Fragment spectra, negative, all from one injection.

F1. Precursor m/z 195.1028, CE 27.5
57.034 3
59.014 100 C2H3O2-
69.035 5 C4H5O-
71.014 32 C3H3O2-
95.050 4 C6H7O-
115.040 5 C5H7O3-
123.082 30 C8H11O-
135.082 9 C9H11O-
151.113 30 C10H15O-
177.093 5 C11H13O2-
195.103 52 C11H15O3- precursor
ID: The ion is C11H15O3-. Estimated probability 1.00.

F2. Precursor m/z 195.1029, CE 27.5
57.034 6 C3H5O-
59.014 22 C2H3O2-
69.008 14
69.012 10
69.035 100 C4H5O-
75.009 3
83.050 9 C5H7O-
93.035 5 C6H5O-
95.050 10 C6H7O-
97.066 7 C6H9O-
108.058 5
121.066 3
123.045 5 C7H7O2-
129.020 4
149.097 6 C10H13O-
151.113 48 C10H15O-
152.918 4
159.082 5 C11H11O-
160.842 28
167.108 11 C10H15O2-
177.092 23 C11H13O2-
195.103 59 C11H15O3- precursor
ID: The ion is C11H15O3-. Likely class: Fatty Acyls. Estimated probability 1.00.

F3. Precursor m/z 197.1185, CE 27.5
59.014 26 C2H3O2-
71.014 3 C3H3O2-
95.014 7 C5H3O2-
107.087 3 C8H11-
121.030 5
123.009 22
125.937 2
126.905 3
135.118 7 C10H15-
138.032 5
149.097 7 C10H13O-
153.056 4 C8H9O3-
153.129 5 C10H17O-
166.999 18
167.108 49 C10H15O2-
167.994 19
168.112 2
169.124 5 C10H17O2-
179.108 25 C11H15O2-
182.022 34
183.017 20
197.118 100 C11H17O3- precursor
ID: The ion is C11H17O3-. Estimated probability 1.00.

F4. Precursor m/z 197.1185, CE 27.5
59.014 1
69.035 1 C4H5O-
83.050 1 C5H7O-
97.066 1
123.009 2
141.092 1 C8H13O2-
151.112 1
153.056 1
153.092 2 C9H13O2-
153.128 4 C10H17O-
160.842 1
162.839 3
166.998 2
167.994 2
169.124 19 C10H17O2-
170.127 1
179.108 2 C11H15O2-
182.022 3
183.017 3
197.118 100 C11H17O3- precursor
ID: The ion is C11H17O3-. Estimated probability 1.00.

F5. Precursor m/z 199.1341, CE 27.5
59.014 1 C2H3O2-
69.044 6
99.009 1
99.082 1
127.932 9
154.955 6
162.839 1
163.113 1 C11H15O-
164.837 1
169.123 7 C10H17O2-
181.124 24 C11H17O2-
182.127 1
197.119 2
199.134 100 C11H19O3- precursor
ID: The ion is C11H19O3-. Estimated probability 1.00.

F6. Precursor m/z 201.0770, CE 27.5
59.014 100 C2H3O2-
85.030 5 C4H5O2-
97.066 7 C6H9O-
139.077 5 C8H11O2-
157.087 22 C8H13O3-
158.061 22
174.056 4
201.077 8 C9H13O5- precursor
ID: Likely formula C9H14O5 ([M-H]-, ion C9H13O5-). Estimated probability 0.96.

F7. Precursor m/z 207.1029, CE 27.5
59.014 31 C2H3O2-
80.027 7
81.035 11 C5H5O-
83.050 8 C5H7O-
97.030 3
107.050 5 C7H7O-
109.066 100 C7H9O-
110.069 3
121.066 6 C8H9O-
135.082 16 C9H11O-
161.097 13 C11H13O-
163.113 79 C11H15O-
164.116 4
207.103 48 C12H15O3- precursor
ID: The ion is C12H15O3-. Estimated probability 1.00.

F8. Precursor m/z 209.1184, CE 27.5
57.034 4 C3H5O-
59.014 14 C2H3O2-
69.035 36 C4H5O-
71.050 3 C4H7O-
83.050 2 C5H7O-
93.035 2 C6H5O-
95.050 3 C6H7O-
108.058 2
109.066 3 C7H9O-
111.082 5 C7H11O-
121.030 12 C7H5O2-
127.077 4 C7H11O2-
135.082 3 C9H11O-
147.119 2 C11H15-
153.092 10 C9H13O2-
163.113 3 C11H15O-
165.092 4 C10H13O2-
165.129 28 C11H17O-
173.098 2 C12H13O-
181.123 30 C11H17O2-
191.108 32 C12H15O2-
209.118 100 C12H17O3- precursor
ID: The ion is C12H17O3-. Estimated probability 1.00.

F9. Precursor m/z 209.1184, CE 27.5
55.019 4 C3H3O-
57.035 1 C3H5O-
80.027 1
81.035 5 C5H5O-
83.014 32 C4H3O2-
83.050 4 C5H7O-
84.022 1
95.050 2 C6H7O-
97.066 5 C6H9O-
121.030 7 C7H5O2-
123.082 2 C8H11O-
125.097 25 C8H13O-
135.082 2 C9H11O-
163.113 12 C11H15O-
165.128 4 C11H17O-
181.123 1 C11H17O2-
191.108 8 C12H15O2-
209.118 100 C12H17O3- precursor
ID: The ion is C12H17O3-. Estimated probability 1.00.

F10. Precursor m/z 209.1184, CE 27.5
57.034 6 C3H5O-
69.895 4
71.014 22 C3H3O2-
80.027 3
81.035 3 C5H5O-
83.014 4 C4H3O2-
83.050 5 C5H7O-
95.050 3 C6H7O-
97.066 7 C6H9O-
121.030 24 C7H5O2-
123.082 3 C8H11O-
125.097 8 C8H13O-
145.103 2 C11H13-
147.118 3 C11H15-
151.113 33 C10H15O-
163.113 9 C11H15O-
165.129 20 C11H17O-
173.098 3 C12H13O-
179.108 7 C11H15O2-
181.124 41 C11H17O2-
191.108 22 C12H15O2-
209.118 100 C12H17O3- precursor
ID: The ion is C12H17O3-. Estimated probability 1.00.

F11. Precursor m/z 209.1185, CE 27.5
57.035 8 C3H5O-
59.014 4 C2H3O2-
71.014 20 C3H3O2-
81.034 3 C5H5O-
83.014 3 C4H3O2-
83.050 5 C5H7O-
93.035 3 C6H5O-
95.051 2 C6H7O-
97.066 6 C6H9O-
111.081 4 C7H11O-
121.030 38 C7H5O2-
125.097 9 C8H13O-
145.102 3 C11H13-
147.119 3 C11H15-
151.113 32 C10H15O-
163.113 9 C11H15O-
165.129 25 C11H17O-
173.098 4 C12H13O-
179.108 5 C11H15O2-
181.124 33 C11H17O2-
191.108 21 C12H15O2-
209.118 100 C12H17O3- precursor
ID: The ion is C12H17O3-. Estimated probability 1.00.

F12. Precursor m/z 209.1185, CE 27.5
57.000 1
59.014 5 C2H3O2-
80.027 2 C5H4O-•
81.035 2 C5H5O-
83.014 1 C4H3O2-
83.050 9 C5H7O-
95.050 2 C6H7O-
97.067 1 C6H9O-
109.066 1 C7H9O-
119.087 1 C9H11-
121.030 15 C7H5O2-
125.061 1 C7H9O2-
127.077 1 C7H11O2-
135.082 1 C9H11O-
135.118 3 C10H15-
147.119 1 C11H15-
163.113 8 C11H15O-
165.128 5 C11H17O-
179.109 1 C11H15O2-
181.123 2 C11H17O2-
191.108 2 C12H15O2-
209.118 100 C12H17O3- precursor
ID: The ion is C12H17O3-. Estimated probability 1.00.

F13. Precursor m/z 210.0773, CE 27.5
94.030 4
109.017 89 C5H3NO2-•
110.025 50 C5H4NO2-
124.041 100 C6H6NO2-
129.056 8 C6H9O3-
152.012 5
210.077 9 C10H12NO4- precursor
ID: The ion is C10H12NO4-. Estimated probability 0.99.

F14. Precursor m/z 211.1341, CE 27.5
55.025 1
59.014 1
69.035 1 C4H5O-
95.014 1 C5H3O2-
97.066 1
141.868 1
153.057 1
155.108 1 C9H15O2-
167.108 1 C10H15O2-
167.145 2 C11H19O-
183.139 17 C11H19O2-
184.142 1
193.123 4 C12H17O2-
211.134 100 C12H19O3- precursor
ID: The ion is C12H19O3-. Likely class: Fatty Acyls. Estimated probability 1.00.

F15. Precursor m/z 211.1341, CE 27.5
59.014 8 C2H3O2-
65.003 2 C4HO-
71.014 1
83.050 2 C5H7O-
107.014 1
121.102 1 C9H13-
149.134 3 C11H17-
151.004 5
167.108 2 C10H15O2-
167.145 1 C11H19O-
175.112 1
181.123 18 C11H17O2-
183.139 6 C11H19O2-
193.123 27 C12H17O2-
194.127 1
211.134 100 C12H19O3- precursor
ID: The ion is C12H19O3-. Likely class: Fatty Acyls. Estimated probability 1.00.

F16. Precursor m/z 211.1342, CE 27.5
59.014 14 C2H3O2-
71.014 2 C3H3O2-
81.029 1
81.034 2 C5H5O-
83.050 6 C5H7O-
95.014 1 C5H3O2-
109.066 1 C7H9O-
135.118 1
149.134 3 C11H17-
163.113 2 C11H15O-
165.129 2 C11H17O-
167.144 1
175.113 2 C12H15O-
181.124 27 C11H17O2-
182.128 1
183.139 2 C11H19O2-
193.124 27 C12H17O2-
194.127 2
211.134 100 C12H19O3- precursor
ID: The ion is C12H19O3-. Likely class: Fatty Acyls. Estimated probability 1.00.

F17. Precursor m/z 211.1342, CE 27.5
51.965 1
85.005 1
93.957 1
97.066 5 C6H9O-
109.066 2 C7H9O-
111.081 2 C7H11O-
140.933 1
141.868 2
154.064 5 C8H10O3-•
159.879 1
167.144 5 C11H19O-
183.139 2 C11H19O2-
195.103 2 C11H15O3-
200.179 1
211.134 100 C12H19O3- precursor
ID: The ion is C12H19O3-. Estimated probability 1.00.

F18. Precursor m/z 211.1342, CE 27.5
51.982 1
59.014 1 C2H3O2-
67.019 3 C4H3O-
83.050 1 C5H7O-
85.005 2
87.949 1
113.960 1
121.029 1
125.098 5 C8H13O-
141.869 2
153.009 1
167.145 5 C11H19O-
183.139 1 C11H19O2-
211.134 100 C12H19O3- precursor
ID: The ion is C12H19O3-. Estimated probability 1.00.

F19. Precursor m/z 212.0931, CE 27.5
59.014 3
60.993 7 CHO3-
80.051 24 C5H6N-
94.030 9 C5H4NO-
96.046 13 C5H6NO-
98.025 24 C4H4NO2-
110.061 78 C6H8NO-
116.051 13 C8H6N-
118.066 11 C8H8N-
126.020 21 C5H4NO3-
138.092 3
168.030 4 C7H6NO4-
168.067 100 C8H10NO3-
169.070 3
212.096 10 C10H14NO4- precursor
ID: The ion is C10H14NO4-. Estimated probability 0.99.

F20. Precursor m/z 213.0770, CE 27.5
55.019 14 C3H3O-
57.034 11 C3H5O-
59.014 15 C2H3O2-
71.050 11 C4H7O-
73.030 9 C3H5O2-
74.991 10
85.030 6 C4H5O2-
95.051 9 C6H7O-
97.029 7 C5H5O2-
97.066 8 C6H9O-
101.025 47 C4H5O3-
107.014 7
107.086 26 C8H11-
109.066 10 C7H9O-
111.045 18 C6H7O2-
121.066 6 C8H9O-
123.082 11 C8H11O-
125.097 46 C8H13O-
151.076 29 C9H11O2-
169.087 38 C9H13O3-
194.994 35
213.077 100 C10H13O5- precursor
ID: Likely formula C10H14O5 ([M-H]-, ion C10H13O5-). Estimated probability 0.99.

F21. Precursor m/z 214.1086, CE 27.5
72.046 17 C3H6NO-
140.108 5 C8H14NO-
142.124 100 C8H16NO-
168.103 37 C9H14NO2-
170.119 41 C9H16NO2-
214.109 26 C10H16NO4- precursor
ID: The ion is C10H16NO4-. Estimated probability 0.99.

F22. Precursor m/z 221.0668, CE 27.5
59.014 100 C2H3O2-
71.014 42 C3H3O2-
73.030 38 C3H5O2-
83.014 8 C4H3O2-
85.030 11 C4H5O2-
95.013 5 C5H3O2-
101.025 24 C4H5O3-
113.025 30 C5H5O3-
133.030 9
134.033 30
137.098 5
149.060 6
159.082 10
177.092 12
178.023 13
178.987 5
ID: Likely formula C8H14O7 ([M-H]-, ion C8H13O7-). Estimated probability 0.93.
Candidates for C8H14O7 [M-H]-, with the chance of each: CC(=O)OC(C(=O)CO)C(O)C(O)CO (in silico) (0.11); [(3S,4R,5R)-3,4,5,6-tetrahydroxy-2-oxohexyl] acetate, CC(=O)OCC(=O)C(O)C(O)C(O)CO (0.03); none of these (0.86)

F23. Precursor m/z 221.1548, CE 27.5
69.003 1
127.077 1 C7H11O2-
148.053 1
151.076 1 C9H11O2-
164.084 2 C10H12O2-•
205.123 2 C13H17O2-
206.127 1
207.139 1 C13H19O2-
221.155 100 C14H21O2- precursor
ID: The ion is C14H21O2-. Likely class: Benzene and substituted derivatives. Estimated probability 0.90.

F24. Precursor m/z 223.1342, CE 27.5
57.034 1 C3H5O-
59.014 5 C2H3O2-
69.035 7 C4H5O-
71.050 2 C4H7O-
83.050 1 C5H7O-
85.066 1
95.050 1 C6H7O-
100.932 1
108.058 1
109.066 2 C7H9O-
125.098 1
126.912 1
135.119 1
149.097 2 C10H13O-
167.108 11 C10H15O2-
177.129 2 C12H17O-
179.108 3 C11H15O2-
179.144 11 C12H19O-
195.139 32 C12H19O2-
205.124 22 C13H17O2-
209.899 1
223.134 100 C13H19O3- precursor
ID: The ion is C13H19O3-. Likely class: Fatty Acyls. Estimated probability 1.00.

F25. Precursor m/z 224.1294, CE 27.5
78.889 2
80.050 6 C5H6N-
94.030 5 C5H4NO-
96.046 3 C5H6NO-
97.030 4 C5H5O2-
109.066 3 C7H9O-
110.061 8 C6H8NO-
119.962 2
145.945 2
163.113 6 C11H15O-
181.124 13 C11H17O2-
207.103 31 C12H15O3-
224.129 100 C12H18NO3- precursor
ID: The ion is C12H18NO3-. Estimated probability 1.00.

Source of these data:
Species named by the depositors: Lygodium japonicum
Mass spectrometer: Q Exactive
Dataset: Reference metabolome of Lygodium japonicum, several tissues, redundant spectra removed
